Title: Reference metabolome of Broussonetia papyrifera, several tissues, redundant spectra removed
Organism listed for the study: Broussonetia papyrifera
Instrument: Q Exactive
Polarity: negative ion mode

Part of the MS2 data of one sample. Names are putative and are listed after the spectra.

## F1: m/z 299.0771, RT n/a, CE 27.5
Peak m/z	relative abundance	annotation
59.0138	0.017
71.0138	0.037
78.9591	0.010
85.0295	0.011
89.0245	0.010
93.0346	0.564	C6H5O-
94.0379	0.011
101.0244	0.014
105.0198	0.014
137.0244	1.000	C7H5O3-
138.0282	0.032
253.0937	0.010
284.0325	0.014
## F2: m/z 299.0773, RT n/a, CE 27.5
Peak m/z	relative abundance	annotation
59.0138	0.031
61.9883	0.012
71.0138	0.015
93.0346	0.853	C6H5O-
94.0382	0.026
137.0245	1.000	C7H5O3-
138.0279	0.036
217.0025	0.025
284.0323	0.010
## F3: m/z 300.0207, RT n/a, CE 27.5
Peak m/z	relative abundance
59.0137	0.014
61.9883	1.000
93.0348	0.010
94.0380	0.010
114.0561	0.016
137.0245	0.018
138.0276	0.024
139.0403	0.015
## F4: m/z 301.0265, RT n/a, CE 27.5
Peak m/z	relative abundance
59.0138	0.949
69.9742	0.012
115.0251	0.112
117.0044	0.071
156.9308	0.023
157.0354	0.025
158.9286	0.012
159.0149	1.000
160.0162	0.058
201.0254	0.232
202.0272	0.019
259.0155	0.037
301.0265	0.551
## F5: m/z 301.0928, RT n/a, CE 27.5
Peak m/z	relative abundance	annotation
93.0345	0.054	C6H5O-
121.0295	0.080	C7H5O2-
139.0401	1.000	C7H7O3-
140.0434	0.030
301.0925	0.037	C13H17O8- precursor
## F6: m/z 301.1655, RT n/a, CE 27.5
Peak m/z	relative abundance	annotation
165.1283	0.034
183.1388	1.000	C11H19O2-
184.1421	0.047
209.1180	0.029
227.1286	0.047
301.1654	0.146	C15H25O6- precursor
## F7: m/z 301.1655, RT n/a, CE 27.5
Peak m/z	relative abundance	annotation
91.0401	0.010
165.1283	0.037
183.1389	1.000	C11H19O2-
184.1423	0.056
209.1183	0.028
227.1286	0.044
301.1655	0.151	C15H25O6- precursor
## F8: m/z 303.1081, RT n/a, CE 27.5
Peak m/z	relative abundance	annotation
59.0137	0.714	C2H3O2-
71.0136	0.194	C3H3O2-
72.9931	0.234	C2HO3-
75.0086	0.380	C2H3O3-
83.0502	0.082	C5H7O-
87.0450	0.085	C4H7O2-
89.0245	0.141	C3H5O3-
97.0657	0.163	C6H9O-
99.0086	0.090	C4H3O3-
108.0455	0.166
109.0659	0.123	C7H9O-
111.0817	0.217	C7H11O-
112.9883	0.293	C4HO4-
117.0194	0.120	C4H5O4-
121.0657	0.074	C8H9O-
122.0612	0.424
123.0814	0.105	C8H11O-
124.0162	0.117	C6H4O3-•
124.0768	0.535
136.0768	0.502
139.0764	0.504	C8H11O2-
142.9987	1.000	C5H3O5-
149.0605	0.240	C9H9O2-
153.0557	0.119	C8H9O3-
155.1076	0.235	C9H15O2-
167.0712	0.535	C9H11O3-
168.0662	0.600
173.0093	0.222	C6H5O6-
174.0166	0.262	C6H6O6-•
183.0658	0.072
185.1180	0.074	C10H17O3-
199.0970	0.098
211.0609	0.134	C10H11O5- (C3H8O3 lost)
213.0765	0.173
217.1075	0.180
225.0768	0.087	C11H13O5- (C2H6O3 lost)
## F9: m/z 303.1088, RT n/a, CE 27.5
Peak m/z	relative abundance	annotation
59.0138	0.996	C2H3O2-
71.0139	0.363	C3H3O2-
72.9931	0.391	C2HO3-
75.0087	0.341	C2H3O3-
89.0245	0.437	C3H5O3-
97.0661	0.163	C6H9O-
99.0089	0.148	C4H3O3-
107.0506	0.102	C7H7O-
109.0658	0.130	C7H9O-
110.0369	0.096
111.0816	0.256	C7H11O-
112.9880	0.273	C4HO4-
117.0195	0.184	C4H5O4-
121.0661	0.129	C8H9O-
122.0608	0.108
123.0815	0.144	C8H11O-
124.0168	0.161	C6H4O3-•
124.0770	0.109
125.0609	0.132	C7H9O2-
136.0769	0.105
139.0765	0.598	C8H11O2-
142.9987	1.000	C5H3O5-
149.0608	0.296	C9H9O2-
155.1079	0.198	C9H15O2-
167.0714	0.645	C9H11O3-
167.1078	0.127	C10H15O2-
171.1031	0.107	C9H15O3-
173.0087	0.255	C6H5O6-
174.0168	0.333	C6H6O6-•
185.1184	0.596	C10H17O3-
211.0614	0.130	C10H11O5- (C3H8O3 lost)
213.0764	0.172
213.1131	0.177	C11H17O4- (C2H2O4 lost)
217.1082	0.145	C10H17O5- (C3H2O3 lost)
225.0766	0.184	C11H13O5- (C2H6O3 lost)
243.1233	0.156
## F10: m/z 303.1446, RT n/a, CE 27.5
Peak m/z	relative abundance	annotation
59.0137	1.000	C2H3O2-
61.9884	0.060
70.0462	0.114
72.9930	0.044	C2HO3-
111.0813	0.085	C7H11O-
125.0969	0.035
137.0970	0.062	C9H13O-
139.0768	0.078	C8H11O2-
141.0920	0.163	C8H13O2-
147.9975	0.034
153.0920	0.420	C9H13O2-
155.1074	0.054	C9H15O2-
183.1027	0.046	C10H15O3-
203.8268	0.033
211.0976	0.325	C11H15O4- (C3H8O3 lost)
220.9966	0.037
285.2068	0.202
## F11: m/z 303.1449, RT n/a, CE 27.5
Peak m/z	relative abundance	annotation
58.0059	0.057
59.0138	1.000	C2H3O2-
71.0138	0.520	C3H3O2-
72.9932	0.147	C2HO3-
75.0088	0.060	C2H3O3-
89.0245	0.223	C3H5O3-
97.0660	0.082	C6H9O-
101.0244	0.100	C4H5O3-
112.9883	0.061	C4HO4-
113.0245	0.066	C5H5O3-
117.0196	0.099	C4H5O4-
125.0973	0.053	C8H13O-
127.1128	0.083	C8H15O-
139.1129	0.220	C9H15O-
142.9986	0.224	C5H3O5-
149.0609	0.051	C9H9O2-
153.1284	0.106	C10H17O-
155.1078	0.280	C9H15O2-
163.1129	0.073	C11H15O-
167.0717	0.077	C9H11O3-
167.1077	0.172	C10H15O2-
171.1027	0.206	C9H15O3-
174.0171	0.101	C6H6O6-•
181.1234	0.210	C11H17O2-
183.1027	0.176	C10H15O3-
185.1182	0.778	C10H17O3-
195.1024	0.139	C11H15O3-
199.1337	0.398	C11H19O3-
201.1132	0.397	C10H17O4-
213.1132	0.913	C11H17O4- (C3H6O3 lost)
225.0776	0.088	C11H13O5- (C3H10O2 lost)
225.1127	0.162
229.1431	0.066
243.1236	0.662	C12H19O5- (C2H4O2 lost)
261.1342	0.437	C12H21O6- (C2H2O lost)
303.1452	0.513	C14H23O7- precursor
## F12: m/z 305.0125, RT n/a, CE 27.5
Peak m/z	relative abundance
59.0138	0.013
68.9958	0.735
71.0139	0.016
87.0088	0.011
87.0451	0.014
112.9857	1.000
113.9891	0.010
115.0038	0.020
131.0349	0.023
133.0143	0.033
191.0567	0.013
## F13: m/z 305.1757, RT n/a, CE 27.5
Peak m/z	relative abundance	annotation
55.0186	0.026
59.0138	0.185	C2H3O2-
68.9955	0.023
71.0502	0.148	C4H7O-
73.0294	0.051	C3H5O2-
86.9711	0.020
95.0503	0.025
97.0658	0.067	C6H9O-
99.0451	0.886	C5H7O2-
107.0504	0.021
107.0866	0.027
109.0662	0.040	C7H9O-
123.0816	0.254	C8H11O-
125.0608	0.123	C7H9O2-
135.0814	0.057	C9H11O-
136.0528	0.048
141.0168	0.042
149.0970	0.088	C10H13O-
175.1122	0.041
188.1211	0.024
189.1274	0.042
193.1229	0.063
195.1389	0.024
205.1234	0.064	C13H17O2-
219.1385	0.079
231.1393	0.039	C15H19O2- (C3H6O2 lost)
243.1752	0.407
243.2002	0.027
244.1796	0.029
249.1494	0.048	C15H21O3- (C3H4O lost)
261.1844	0.020
269.1549	0.056	C18H21O2- (2 H2O lost)
287.1654	0.863	C18H23O3- (H2O lost)
288.1678	0.073
305.1757	1.000	C18H25O4- precursor
## F14: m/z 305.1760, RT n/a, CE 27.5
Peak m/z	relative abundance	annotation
59.0139	0.086	C2H3O2-
71.0502	0.442	C4H7O-
81.0347	0.051	C5H5O-
83.0503	0.017
93.0347	0.018
95.0503	0.197	C6H7O-
106.0424	0.027
107.0506	0.024
109.0294	0.014
109.0659	0.182	C7H9O-
111.0452	0.031
119.0504	0.024
121.0660	0.070	C8H9O-
122.0374	0.023
123.0818	0.025
127.0766	0.027
135.0819	0.031
141.0170	0.023
147.0451	0.025
147.0816	0.037	C10H11O-
150.0686	0.018
161.0609	0.038	C10H9O2-
161.0976	0.018
165.0922	0.139	C10H13O2-
189.1284	0.173	C13H17O-
205.1597	0.112	C14H21O-
231.1386	0.030
233.1191	0.073	C14H17O3- (C4H8O lost)
243.1752	0.118	C17H23O- (CH2O3 lost)
249.1494	0.133
261.1869	0.030
263.1635	0.020
269.1546	0.039	C18H21O2- (2 H2O lost)
287.1654	0.858	C18H23O3- (H2O lost)
288.1680	0.083
305.1759	1.000	C18H25O4- precursor
## F15: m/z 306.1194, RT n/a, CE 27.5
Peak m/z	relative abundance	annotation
59.0138	0.030
61.9883	0.549
71.0140	0.012
97.0659	0.063	C6H9O-
133.0297	0.037
134.0375	1.000	C8H6O2-•
135.0452	0.105	C8H7O2-
137.0244	0.013
177.0194	0.066	C9H5O4-
178.0272	0.193	C9H6O4-•
179.0348	0.015
189.9968	0.041
191.0047	0.083
231.1026	0.032
250.0179	0.203
251.0213	0.013
275.0926	0.050
## F16: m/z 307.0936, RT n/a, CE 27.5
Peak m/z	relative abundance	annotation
59.0137	0.051	C2H3O2-
61.9883	0.019
71.0138	0.027
72.0093	0.018
72.0455	0.139	C3H6NO-
87.0565	0.064	C3H7N2O-
88.0405	0.072	C3H6NO2-
91.0553	0.064	C7H7-
97.0406	0.024
97.0660	0.072	C6H9O-
99.0560	0.023
100.0405	0.533	C4H6NO2-
115.0514	0.479	C4H7N2O2-
133.0298	0.031
134.0375	1.000	C8H6O2-•
135.0456	0.172	C8H7O2-
144.0303	0.299	C5H6NO4-
147.0454	0.026
176.0712	0.083
177.0193	0.050	C9H5O4-
178.0274	0.131	C9H6O4-•
179.0347	0.025
191.0027	0.027
192.0076	0.031
201.1037	0.053	C12H13N2O-
219.1142	0.022
220.0619	0.032
231.1033	0.029
235.1087	0.304	C12H15N2O3- (C2O3 lost)
245.0932	0.144	C13H13N2O3- (CH2O3 lost)
251.0211	0.082
261.0883	0.028
263.1038	0.092	C13H15N2O4- (CO2 lost)
275.0935	0.048
289.0845	0.026
307.0905	0.023
## F17: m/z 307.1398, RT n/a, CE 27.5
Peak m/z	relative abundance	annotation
55.0188	0.009
57.0346	0.007
58.0059	0.016
59.0138	0.380	C2H3O2-
71.0138	0.215	C3H3O2-
72.9931	0.017
73.0294	0.021
78.9592	0.010
80.9651	0.020
83.0138	0.019
85.0295	0.056	C4H5O2-
87.0087	0.019
89.0244	0.179	C3H5O3-
95.0141	0.013
97.0661	0.007
99.0815	0.218	C6H11O-
100.0853	0.007
101.0244	0.137	C4H5O3-
113.0244	0.085	C5H5O3-
119.0350	0.076	C4H7O4-
126.0561	0.009
127.0765	0.065	C7H11O2-
129.0919	0.015
135.0451	0.008
141.0920	0.027	C8H13O2-
145.0870	0.608	C7H13O3-
146.0901	0.016
149.0602	0.008
161.0452	0.009
174.0169	0.009
179.0340	0.013
187.0975	0.014
193.0511	0.019
247.0811	0.007
307.1396	1.000	C13H23O8- precursor
## F18: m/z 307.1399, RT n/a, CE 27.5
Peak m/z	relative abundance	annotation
55.0187	0.011
58.0059	0.016
59.0138	0.380	C2H3O2-
67.0446	0.009
71.0138	0.203	C3H3O2-
73.0295	0.016
80.9653	0.025
83.0140	0.013
85.0296	0.033	C4H5O2-
87.0088	0.012
89.0245	0.162	C3H5O3-
95.0140	0.014
97.0298	0.011
99.0816	0.165	C6H11O-
101.0244	0.124	C4H5O3-
113.0245	0.067	C5H5O3-
119.0350	0.077	C4H7O4-
127.0767	0.038	C7H11O2-
129.0921	0.016
135.0452	0.022
141.0923	0.022
145.0871	0.575	C7H13O3-
146.0905	0.018
179.0349	0.024
179.0562	0.012
187.0979	0.015
307.1399	1.000	C13H23O8- precursor

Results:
F1 (299.0771): Likely formula C13H16O8 ([M-H]-, ion C13H15O8-). Confidence 1.00.
Structure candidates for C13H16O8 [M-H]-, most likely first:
Benzoic acid + 1O, O-Hex, O=C(O)c1ccc(OC2OC(CO)C(O)C(O)C2O)cc1, p=15%
not listed, p=85%
F2 (299.0773): Likely formula C13H16O8 ([M-H]-, ion C13H15O8-). Likely class: Organooxygen compounds.
Structure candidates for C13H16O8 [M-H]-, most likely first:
Benzoic acid + 1O, O-Hex, O=C(O)c1ccc(OC2OC(CO)C(O)C(O)C2O)cc1, p=15%
not listed, p=85%
F3 (300.0207): No annotation.
F4 (301.0265): Unassigned.
F5 (301.0928): Likely formula C13H18O8 ([M-H]-, ion C13H17O8-). Confidence 0.99.
Structure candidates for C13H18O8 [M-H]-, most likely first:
Calleryanin, OCc1ccc(OC2OC(CO)C(O)C(O)C2O)c(O)c1, p=7%
OCc1ccc(O)c(OC2OC(CO)C(O)C(O)C2O)c1 (in silico), p=3%
not listed, p=90%
F6 (301.1655): Likely formula C15H26O6 ([M-H]-, ion C15H25O6-). Confidence 0.99.
F7 (301.1655): Likely formula C15H26O6 ([M-H]-, ion C15H25O6-). Confidence 0.99.
F8 (303.1081): The ion is C13H19O8-. Confidence 0.99.
F9 (303.1088): The ion is C13H19O8-. Confidence 0.99.
F10 (303.1446): The ion is C14H23O7-. Confidence 0.99.
F11 (303.1449): The ion is C14H23O7-.
F12 (305.0125): No confident match or formula.
F13 (305.1757): Likely formula C18H26O4 ([M-H]-, ion C18H25O4-).
Structure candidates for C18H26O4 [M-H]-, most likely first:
8-[2-oxo-5-(3-oxopent-1-enyl)cyclopentyl]oct-6-enoic acid, CCC(=O)C=CC1CCC(=O)C1CC=CCCCCC(=O)O, p=17%
not listed, p=83%
F14 (305.1760): Likely formula C18H26O4 ([M-H]-, ion C18H25O4-).
Structure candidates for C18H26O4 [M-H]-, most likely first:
CCC(O)C=CC1C(=O)C=CC1CC=CCCCCC(=O)O, p=9%
CCC(=O)C=CC1=C(CCCCCCCC(=O)O)C(=O)CC1 (in silico), p=5%
not listed, p=86%
F15 (306.1194): Ion formula probably C12H20NO8-.
F16 (307.0936): Likely formula C14H16N2O6 ([M-H]-, ion C14H15N2O6-). Likely class: Carboxylic acids and derivatives. Confidence 0.95.
F17 (307.1398): The ion is C13H23O8-. Confidence 1.00.
F18 (307.1399): The ion is C13H23O8-. Confidence 1.00.
